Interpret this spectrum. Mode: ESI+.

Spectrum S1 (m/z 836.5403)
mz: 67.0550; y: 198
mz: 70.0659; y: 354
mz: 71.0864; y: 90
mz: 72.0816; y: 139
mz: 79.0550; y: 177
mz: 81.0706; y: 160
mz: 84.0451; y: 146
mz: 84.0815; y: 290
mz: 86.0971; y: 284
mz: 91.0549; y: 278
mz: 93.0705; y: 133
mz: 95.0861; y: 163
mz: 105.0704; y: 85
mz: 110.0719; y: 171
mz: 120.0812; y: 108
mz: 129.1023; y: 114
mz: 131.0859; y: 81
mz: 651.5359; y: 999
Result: Fragments are those of a phosphatidylserine. Mass fits PS 40:6, C46H78NO10P, as [M+H]+. Sum composition; the individual chains are not resolved. RT 5.8 min.
Annotated peaks: 131.0859 C10H11+; 120.0812 C8H10N+; 105.0704 C8H9+; 95.0861 C7H11+; 93.0705 C7H9+; 91.0549 C7H7+; 84.0815 C5H10N+; 84.0451 C4H6NO+; 81.0706 C6H9+; 79.0550 C6H7+; 72.0816 C4H10N+; 71.0864 C5H11+; 70.0659 C4H8N+; 67.0550 C5H7+

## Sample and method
Organism or sample type: Mus musculus
MS platform: Q Exactive Plus
This injection: health: influenza; method: C8 reverse phase, positive polarity, ddMS2, Q Exactive Plus; material: lung tissue; latitude and longitude as deposited: 35.19 N, 97.44 W; extract: methanol-water then dichloromethane-methanol; treatment: influenza A virus infection
Data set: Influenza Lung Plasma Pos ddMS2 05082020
